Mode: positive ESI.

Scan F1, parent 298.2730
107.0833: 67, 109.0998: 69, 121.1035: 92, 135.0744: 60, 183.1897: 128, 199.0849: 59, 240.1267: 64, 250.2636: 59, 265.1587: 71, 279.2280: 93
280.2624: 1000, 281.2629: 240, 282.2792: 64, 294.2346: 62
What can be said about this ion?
Composition C18H36NO2+; not identified further. (p = 0.99). RT 6.3 min.
Peaks: m/z 109.0998 C8H13+; m/z 280.2624 C18H34NO+ loss of H2O

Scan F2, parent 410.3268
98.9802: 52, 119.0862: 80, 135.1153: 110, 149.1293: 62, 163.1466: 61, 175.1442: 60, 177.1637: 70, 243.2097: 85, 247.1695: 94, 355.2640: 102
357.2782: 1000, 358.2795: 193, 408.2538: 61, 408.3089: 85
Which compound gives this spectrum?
Composition C24H44NO4+; not identified further. Class: Steroids and steroid derivatives. (p = 0.99). RT 6.5 min.
Peaks: m/z 135.1153 C10H15+; m/z 163.1466 C12H19+; m/z 177.1637 C13H21+; m/z 357.2782 C24H37O2+ loss of 2 H2O + NH3
Candidates for C24H40O4 [M+NH4]+, with the chance of each: Hyodeoxycholic acid, CC(CCC(=O)O)C1CCC2C3CC(O)C4CC(O)CCC4(C)C3CCC12C, p=11%; ChenoDeoxyCholic acid, CC(CCC(=O)O)C1CCC2C3C(O)CC4CC(O)CCC4(C)C3CCC12C, p=5%; Deoxycholic acid, CC(CCC(=O)O)C1CCC2C3CCC4CC(O)CCC4(C)C3CC(O)C12C, p=4%; none of these, p=80%

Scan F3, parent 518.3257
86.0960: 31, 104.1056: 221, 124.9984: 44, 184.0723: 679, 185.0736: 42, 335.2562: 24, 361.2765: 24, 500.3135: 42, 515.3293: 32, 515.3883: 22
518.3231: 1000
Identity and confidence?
lysophosphatidylcholine; LPC 18:3; C26H48NO7P; [M+H]+. RT 6.5 min.
Peaks: m/z 86.0960 C5H12N+; m/z 104.1056 C5H14NO+; m/z 124.9984 C2H6O4P+; m/z 184.0723 C5H15NO4P+; m/z 500.3135 C26H47NO6P+ loss of H2O; m/z 518.3231 C26H49NO7P+ (precursor)

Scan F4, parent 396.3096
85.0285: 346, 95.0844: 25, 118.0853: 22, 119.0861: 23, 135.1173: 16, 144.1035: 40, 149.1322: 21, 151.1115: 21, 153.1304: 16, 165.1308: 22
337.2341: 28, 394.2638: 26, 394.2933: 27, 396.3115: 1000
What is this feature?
Composition C23H42NO4+; not identified further. Class: Fatty Acyls. (p = 0.96). RT 6.5 min.
Peaks: m/z 85.0285 C4H5O2+; m/z 95.0844 C7H11+; m/z 118.0853 C5H12NO2+; m/z 119.0861 C9H11+; m/z 135.1173 C10H15+; m/z 149.1322 C11H17+; m/z 151.1115 C10H15O+; m/z 396.3115 C23H42NO4+ (precursor)

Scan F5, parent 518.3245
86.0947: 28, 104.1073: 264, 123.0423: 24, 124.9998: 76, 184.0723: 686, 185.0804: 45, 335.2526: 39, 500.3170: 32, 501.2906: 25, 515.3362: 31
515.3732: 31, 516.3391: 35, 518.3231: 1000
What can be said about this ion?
lysophosphatidylcholine; LPC 18:3; C26H48NO7P; [M+H]+. RT 6.5 min.
Peaks: m/z 104.1073 C5H14NO+; m/z 124.9998 C2H6O4P+; m/z 184.0723 C5H15NO4P+; m/z 185.0804 C9H13O4+; m/z 518.3231 C26H49NO7P+ (precursor)

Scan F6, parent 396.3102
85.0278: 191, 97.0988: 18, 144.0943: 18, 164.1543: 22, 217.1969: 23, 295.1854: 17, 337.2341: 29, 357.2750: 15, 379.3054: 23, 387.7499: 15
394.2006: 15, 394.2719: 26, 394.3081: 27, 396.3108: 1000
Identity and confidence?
Composition C23H42NO4+; not identified further. Class: Fatty Acyls. (p = 0.91). RT 6.5 min.
Peaks: m/z 85.0278 C4H5O2+; m/z 379.3054 C23H41NO3+•; m/z 396.3108 C23H42NO4+ (precursor)

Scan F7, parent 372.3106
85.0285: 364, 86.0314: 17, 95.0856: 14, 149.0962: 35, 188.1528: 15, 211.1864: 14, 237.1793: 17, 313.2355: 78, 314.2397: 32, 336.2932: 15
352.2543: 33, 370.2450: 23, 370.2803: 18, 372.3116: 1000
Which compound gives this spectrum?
Composition C21H42NO4+; not identified further. Class: Fatty Acyls. (p = 0.99). RT 6.8 min.
Peaks: m/z 85.0285 C4H5O2+; m/z 149.0962 C10H13O+; m/z 313.2355 C18H33O4+ loss of C3H9N; m/z 372.3116 C21H42NO4+ (precursor)

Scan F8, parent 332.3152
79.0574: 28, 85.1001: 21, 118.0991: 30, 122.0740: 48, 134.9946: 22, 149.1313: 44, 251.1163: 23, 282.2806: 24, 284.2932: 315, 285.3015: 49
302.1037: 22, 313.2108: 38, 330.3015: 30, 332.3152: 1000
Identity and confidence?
Composition C19H42NO3+; not identified further. (p = 0.93). RT 6.8 min.
Peaks: m/z 85.1001 C6H13+; m/z 149.1313 C11H17+; m/z 284.2932 C18H38NO+ loss of CH4O2; m/z 332.3152 C19H42NO3+ (precursor)

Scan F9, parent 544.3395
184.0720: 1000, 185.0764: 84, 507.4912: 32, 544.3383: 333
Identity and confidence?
C28H51NO7P+; most likely C28H50NO7P as [M+H]+. No structure assigned. (p = 0.97). RT 6.9 min.
Peaks: m/z 184.0720 C5H15NO4P+; m/z 544.3383 C28H51NO7P+ (precursor)

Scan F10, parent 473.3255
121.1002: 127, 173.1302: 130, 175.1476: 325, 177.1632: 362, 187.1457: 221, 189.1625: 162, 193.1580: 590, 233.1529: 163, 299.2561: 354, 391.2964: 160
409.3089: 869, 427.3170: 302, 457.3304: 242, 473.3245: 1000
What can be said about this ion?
Composition C29H45O5+; not identified further. (p = 0.99). RT 6.9 min.
Peaks: m/z 121.1002 C9H13+; m/z 175.1476 C13H19+; m/z 177.1632 C13H21+; m/z 189.1625 C14H21+; m/z 193.1580 C13H21O+; m/z 233.1529 C15H21O2+; m/z 299.2561 C18H35O3+; m/z 391.2964 C28H39O+ loss of CH6O4; m/z 409.3089 C28H41O2+ loss of CH2O2 + H2O; m/z 427.3170 C28H43O3+ loss of CH2O2; m/z 473.3245 C29H45O5+ (precursor)

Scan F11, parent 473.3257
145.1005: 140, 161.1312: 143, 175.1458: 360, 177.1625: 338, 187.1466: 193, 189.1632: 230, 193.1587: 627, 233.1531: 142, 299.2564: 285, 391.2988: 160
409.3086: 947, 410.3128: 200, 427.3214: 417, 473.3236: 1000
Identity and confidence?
C29H45O5+; most likely C29H44O5 as [M+H]+. No structure assigned. (p = 0.96). RT 6.9 min.
Peaks: m/z 145.1005 C11H13+; m/z 161.1312 C12H17+; m/z 177.1625 C13H21+; m/z 187.1466 C14H19+; m/z 189.1632 C14H21+; m/z 193.1587 C13H21O+; m/z 233.1531 C15H21O2+; m/z 299.2564 C18H35O3+; m/z 391.2988 C28H39O+ loss of CH6O4; m/z 409.3086 C28H41O2+ loss of CH2O2 + H2O; m/z 473.3236 C29H45O5+ (precursor)

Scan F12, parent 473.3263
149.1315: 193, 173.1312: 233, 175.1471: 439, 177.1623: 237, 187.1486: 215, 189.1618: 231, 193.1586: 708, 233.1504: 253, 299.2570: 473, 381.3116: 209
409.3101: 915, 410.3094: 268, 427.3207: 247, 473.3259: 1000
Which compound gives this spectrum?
C29H45O5+; most likely C29H44O5 as [M+H]+. No structure assigned. (p = 0.95). RT 7.0 min.
Peaks: m/z 149.1315 C11H17+; m/z 173.1312 C13H17+; m/z 175.1471 C13H19+; m/z 177.1623 C13H21+; m/z 193.1586 C13H21O+; m/z 299.2570 C18H35O3+; m/z 409.3101 C28H41O2+ loss of CH2O2 + H2O; m/z 427.3207 C28H43O3+ loss of CH2O2; m/z 473.3259 C29H45O5+ (precursor)

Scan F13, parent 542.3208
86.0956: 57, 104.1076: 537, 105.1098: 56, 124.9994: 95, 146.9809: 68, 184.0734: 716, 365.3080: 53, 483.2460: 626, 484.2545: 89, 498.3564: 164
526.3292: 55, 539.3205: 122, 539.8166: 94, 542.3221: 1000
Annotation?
Composition C26H50NNaO7P+; not identified further. Class: Glycerophospholipids. (p = 0.97). RT 7.0 min.
Peaks: m/z 86.0956 C5H12N+; m/z 146.9809 C2H5NaO4P+; m/z 483.2460 C23H41NaO7P+ loss of C3H9N; m/z 542.3221 C26H50NNaO7P+ (precursor)

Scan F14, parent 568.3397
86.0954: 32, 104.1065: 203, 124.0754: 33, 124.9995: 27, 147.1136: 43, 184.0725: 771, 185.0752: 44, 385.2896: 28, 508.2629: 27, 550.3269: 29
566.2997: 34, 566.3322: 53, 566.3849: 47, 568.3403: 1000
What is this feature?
Lipid: LPC 22:6 (C30H50NO7P, [M+H]+). RT 7.0 min.
Peaks: m/z 86.0954 C5H12N+; m/z 104.1065 C5H14NO+; m/z 124.0754 C7H10NO+; m/z 184.0725 C5H15NO4P+; m/z 568.3403 C30H51NO7P+ (precursor)

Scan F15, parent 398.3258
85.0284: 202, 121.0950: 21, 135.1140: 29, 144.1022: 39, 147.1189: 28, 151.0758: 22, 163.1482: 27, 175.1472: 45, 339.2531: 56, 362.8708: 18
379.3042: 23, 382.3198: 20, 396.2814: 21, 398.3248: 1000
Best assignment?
CAR 16:1, C23H43NO4, [M+H]+; acylcarnitine by its class-specific fragments. RT 7.0 min.
Peaks: m/z 85.0284 C4H5O2+; m/z 144.1022 C7H14NO2+; m/z 151.0758 C9H11O2+; m/z 163.1482 C12H19+; m/z 175.1472 C13H19+; m/z 339.2531 C20H35O4+ loss of C3H9N; m/z 398.3248 C23H44NO4+ (precursor)

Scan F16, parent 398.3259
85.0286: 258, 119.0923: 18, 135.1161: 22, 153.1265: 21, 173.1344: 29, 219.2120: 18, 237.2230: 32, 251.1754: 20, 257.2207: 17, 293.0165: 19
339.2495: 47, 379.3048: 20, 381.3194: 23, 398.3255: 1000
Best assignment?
Level 3: CAR 16:1 | C23H43NO4 | [M+H]+. RT 7.0 min.
Peaks: m/z 85.0286 C4H5O2+; m/z 135.1161 C10H15+; m/z 153.1265 C10H17O+; m/z 398.3255 C23H44NO4+ (precursor)

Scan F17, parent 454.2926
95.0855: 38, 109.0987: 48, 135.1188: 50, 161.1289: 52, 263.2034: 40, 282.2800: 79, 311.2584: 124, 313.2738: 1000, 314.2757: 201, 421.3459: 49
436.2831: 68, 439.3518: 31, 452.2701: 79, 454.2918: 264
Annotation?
[M+H]+ of LPE 16:0, C21H44NO7P (rule-based lipid annotation). RT 7.0 min.
Peaks: m/z 311.2584 C19H35O3+; m/z 313.2738 C19H37O3+; m/z 454.2918 C21H45NO7P+ (precursor)

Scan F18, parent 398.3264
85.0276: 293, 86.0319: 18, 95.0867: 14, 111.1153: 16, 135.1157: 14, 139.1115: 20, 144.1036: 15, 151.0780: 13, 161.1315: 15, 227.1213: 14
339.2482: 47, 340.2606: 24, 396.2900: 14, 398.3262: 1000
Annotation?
Composition C23H44NO4+; not identified further. Class: Fatty Acyls. (p = 0.98). RT 7.0 min.
Peaks: m/z 85.0276 C4H5O2+; m/z 135.1157 C10H15+; m/z 139.1115 C9H15O+; m/z 161.1315 C12H17+; m/z 398.3262 C23H44NO4+ (precursor)

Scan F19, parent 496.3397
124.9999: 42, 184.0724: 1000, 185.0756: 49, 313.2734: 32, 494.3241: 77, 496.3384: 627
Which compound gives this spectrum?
lysophosphatidylcholine; LPC 16:0; C24H50NO7P; [M+H]+. The spectrum gives chain length, not branching or attachment site. RT 7.1 min.
Peaks: m/z 124.9999 C2H6O4P+; m/z 184.0724 C5H15NO4P+; m/z 496.3384 C24H51NO7P+ (precursor)

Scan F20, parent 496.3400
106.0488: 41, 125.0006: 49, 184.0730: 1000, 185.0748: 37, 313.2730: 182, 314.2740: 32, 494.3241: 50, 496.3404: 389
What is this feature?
Composition C24H51NO7P+; not identified further. Class: Glycerophospholipids. (p = 1.00). RT 7.1 min.
Peaks: m/z 106.0488 C3H8NO3+; m/z 184.0730 C5H15NO4P+; m/z 313.2730 C19H37O3+; m/z 496.3404 C24H51NO7P+ (precursor)

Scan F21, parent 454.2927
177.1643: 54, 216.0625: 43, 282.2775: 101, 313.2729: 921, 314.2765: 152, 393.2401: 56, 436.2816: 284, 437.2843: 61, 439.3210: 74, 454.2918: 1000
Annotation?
LPE 16:0, C21H44NO7P, [M+H]+; lysophosphatidylethanolamine by its class-specific fragments. Branching and the place of the chain on the backbone are not determined. RT 7.1 min.
Peaks: m/z 216.0625 C5H15NO6P+; m/z 282.2775 C18H36NO+; m/z 313.2729 C19H37O3+; m/z 393.2401 C19H38O6P+ loss of C2H7NO; m/z 436.2816 C21H43NO6P+ loss of H2O; m/z 454.2918 C21H45NO7P+ (precursor)

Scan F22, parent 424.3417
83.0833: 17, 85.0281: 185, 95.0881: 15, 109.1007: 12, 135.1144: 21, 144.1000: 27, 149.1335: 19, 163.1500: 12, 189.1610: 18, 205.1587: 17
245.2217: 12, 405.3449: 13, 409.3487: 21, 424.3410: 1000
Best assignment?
Level 3: CAR 18:2 | C25H45NO4 | [M+H]+. RT 7.3 min.
Peaks: m/z 85.0281 C4H5O2+; m/z 109.1007 C8H13+; m/z 205.1587 C14H21O+; m/z 424.3410 C25H46NO4+ (precursor)

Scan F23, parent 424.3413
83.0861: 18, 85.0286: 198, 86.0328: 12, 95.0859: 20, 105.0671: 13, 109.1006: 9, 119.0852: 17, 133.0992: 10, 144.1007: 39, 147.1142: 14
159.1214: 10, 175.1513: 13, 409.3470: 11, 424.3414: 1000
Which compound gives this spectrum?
[M+H]+ of CAR 18:2, C25H45NO4 (rule-based lipid annotation). The chain is known only by its carbons and double bonds. RT 7.3 min.
Peaks: m/z 83.0861 C6H11+; m/z 85.0286 C4H5O2+; m/z 95.0859 C7H11+; m/z 109.1006 C8H13+; m/z 119.0852 C9H11+; m/z 144.1007 C7H14NO2+; m/z 424.3414 C25H46NO4+ (precursor)

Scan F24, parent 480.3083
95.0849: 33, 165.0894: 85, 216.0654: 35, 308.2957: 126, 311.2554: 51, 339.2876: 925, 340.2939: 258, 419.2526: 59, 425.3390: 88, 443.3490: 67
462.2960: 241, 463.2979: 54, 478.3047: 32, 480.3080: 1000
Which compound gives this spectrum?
Lipid: LPE 18:1 (C23H46NO7P, [M+H]+). The chain is known only by its carbons and double bonds. RT 7.4 min.
Peaks: m/z 165.0894 C10H13O2+; m/z 311.2554 C19H35O3+; m/z 339.2876 C21H39O3+; m/z 419.2526 C21H40O6P+ loss of C2H7NO; m/z 462.2960 C23H45NO6P+ loss of H2O; m/z 480.3080 C23H47NO7P+ (precursor)

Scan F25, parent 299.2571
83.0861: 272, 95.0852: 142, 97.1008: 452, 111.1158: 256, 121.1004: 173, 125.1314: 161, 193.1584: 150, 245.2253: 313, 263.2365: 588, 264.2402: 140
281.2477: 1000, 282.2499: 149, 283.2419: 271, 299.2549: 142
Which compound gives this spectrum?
Composition C18H35O3+; not identified further. May be an in-source fragment. (p = 1.00). RT 7.4 min.
Peaks: m/z 83.0861 C6H11+; m/z 95.0852 C7H11+; m/z 97.1008 C7H13+; m/z 111.1158 C8H15+; m/z 121.1004 C9H13+; m/z 125.1314 C9H17+; m/z 245.2253 C18H29+ loss of 3 H2O; m/z 263.2365 C18H31O+ loss of 2 H2O; m/z 281.2477 C18H33O2+ loss of H2O; m/z 299.2549 C18H35O3+ (precursor)

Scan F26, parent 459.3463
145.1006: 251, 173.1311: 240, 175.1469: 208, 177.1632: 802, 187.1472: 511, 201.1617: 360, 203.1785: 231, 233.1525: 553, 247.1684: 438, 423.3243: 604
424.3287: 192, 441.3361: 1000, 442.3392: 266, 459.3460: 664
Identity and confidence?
Composition C29H47O4+; not identified further. Class: Prenol lipids. (p = 1.00). RT 7.4 min.
Peaks: m/z 145.1006 C11H13+; m/z 173.1311 C13H17+; m/z 175.1469 C13H19+; m/z 177.1632 C13H21+; m/z 187.1472 C14H19+; m/z 203.1785 C15H23+; m/z 233.1525 C15H21O2+; m/z 247.1684 C16H23O2+; m/z 423.3243 C29H43O2+ loss of 2 H2O; m/z 441.3361 C29H45O3+ loss of H2O; m/z 459.3460 C29H47O4+ (precursor)

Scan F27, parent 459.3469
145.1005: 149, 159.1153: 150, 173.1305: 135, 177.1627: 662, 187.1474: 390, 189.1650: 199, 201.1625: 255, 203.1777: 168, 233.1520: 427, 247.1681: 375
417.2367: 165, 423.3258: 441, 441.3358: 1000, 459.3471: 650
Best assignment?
Composition C29H47O4+; not identified further. Class: Prenol lipids. (p = 1.00). RT 7.4 min.
Peaks: m/z 145.1005 C11H13+; m/z 159.1153 C12H15+; m/z 177.1627 C13H21+; m/z 187.1474 C14H19+; m/z 201.1625 C15H21+; m/z 203.1777 C15H23+; m/z 233.1520 C15H21O2+; m/z 247.1681 C16H23O2+; m/z 423.3258 C29H43O2+ loss of 2 H2O; m/z 441.3358 C29H45O3+ loss of H2O; m/z 459.3471 C29H47O4+ (precursor)

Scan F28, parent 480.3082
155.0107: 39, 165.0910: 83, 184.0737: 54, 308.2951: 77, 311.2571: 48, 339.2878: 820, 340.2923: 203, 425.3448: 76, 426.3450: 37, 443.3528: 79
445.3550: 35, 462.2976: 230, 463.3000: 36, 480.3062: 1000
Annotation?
Composition C23H47NO7P+; not identified further. Class: Glycerophospholipids. (p = 1.00). RT 7.4 min.
Peaks: m/z 155.0107 C3H8O5P+; m/z 165.0910 C10H13O2+; m/z 308.2951 C20H38NO+; m/z 311.2571 C19H35O3+; m/z 339.2878 C21H39O3+; m/z 462.2976 C23H45NO6P+ loss of H2O; m/z 480.3062 C23H47NO7P+ (precursor)

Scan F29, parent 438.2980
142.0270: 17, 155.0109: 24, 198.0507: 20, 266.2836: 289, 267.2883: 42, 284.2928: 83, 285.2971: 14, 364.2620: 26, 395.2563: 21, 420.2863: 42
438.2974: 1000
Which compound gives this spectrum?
[M+H]+ of LPE O-16:1, C21H44NO6P. (p = 0.91). RT 7.5 min.
Peaks: m/z 266.2836 C18H36N+; m/z 284.2928 C18H38NO+; m/z 420.2863 C21H43NO5P+ loss of H2O; m/z 438.2974 C21H45NO6P+ (precursor)

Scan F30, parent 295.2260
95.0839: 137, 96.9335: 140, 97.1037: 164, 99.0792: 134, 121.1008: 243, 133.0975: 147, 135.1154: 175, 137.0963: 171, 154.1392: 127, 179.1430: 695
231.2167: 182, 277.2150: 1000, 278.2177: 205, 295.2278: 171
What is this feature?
Composition C18H31O3+; not identified further. (p = 1.00). RT 7.5 min.
Peaks: m/z 99.0792 C6H11O+; m/z 121.1008 C9H13+; m/z 135.1154 C10H15+; m/z 137.0963 C9H13O+; m/z 179.1430 C12H19O+; m/z 277.2150 C18H29O2+ loss of H2O; m/z 295.2278 C18H31O3+ (precursor)

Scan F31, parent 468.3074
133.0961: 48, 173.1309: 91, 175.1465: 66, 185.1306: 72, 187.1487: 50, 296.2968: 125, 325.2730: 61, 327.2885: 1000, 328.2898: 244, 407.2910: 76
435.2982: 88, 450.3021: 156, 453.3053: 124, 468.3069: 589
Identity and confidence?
LPE 17:0, C22H46NO7P, [M+H]+; lysophosphatidylethanolamine by its class-specific fragments. The spectrum gives chain length, not branching or attachment site. RT 7.5 min.
Peaks: m/z 173.1309 C13H17+; m/z 175.1465 C13H19+; m/z 325.2730 C20H37O3+; m/z 327.2885 C20H39O3+; m/z 407.2910 C21H44O5P+ loss of CH3NO2; m/z 468.3069 C22H47NO7P+ (precursor)

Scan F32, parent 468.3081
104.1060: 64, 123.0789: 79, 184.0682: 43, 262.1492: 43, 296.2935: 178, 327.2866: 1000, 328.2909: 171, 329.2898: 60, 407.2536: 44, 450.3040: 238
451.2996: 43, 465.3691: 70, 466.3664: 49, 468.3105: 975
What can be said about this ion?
Lipid: LPE 17:0 (C22H46NO7P, [M+H]+). RT 7.5 min.
Peaks: m/z 296.2935 C19H38NO+; m/z 327.2866 C20H39O3+; m/z 407.2536 C20H40O6P+ loss of C2H7NO; m/z 468.3105 C22H47NO7P+ (precursor)

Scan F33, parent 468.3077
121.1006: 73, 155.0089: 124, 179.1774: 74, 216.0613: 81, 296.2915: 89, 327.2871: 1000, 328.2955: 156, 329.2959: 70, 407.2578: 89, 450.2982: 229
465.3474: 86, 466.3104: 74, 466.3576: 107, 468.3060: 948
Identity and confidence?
lysophosphatidylethanolamine; LPE 17:0; C22H46NO7P; [M+H]+. RT 7.5 min.
Peaks: m/z 121.1006 C9H13+; m/z 155.0089 C3H8O5P+; m/z 216.0613 C5H15NO6P+; m/z 327.2871 C20H39O3+; m/z 450.2982 C22H45NO6P+ loss of H2O; m/z 468.3060 C22H47NO7P+ (precursor)

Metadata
Organism: Mus musculus
Instrument: Bruker impact HD (Q-TOF)
Preparation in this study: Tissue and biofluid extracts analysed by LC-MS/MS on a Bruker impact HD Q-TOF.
Treatment: saline (vehicle control)
Material: feces
Time: embryonic day 17.5
Title: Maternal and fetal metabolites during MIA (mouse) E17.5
Keywords: Microbiome, pregnancy, fetomaternal
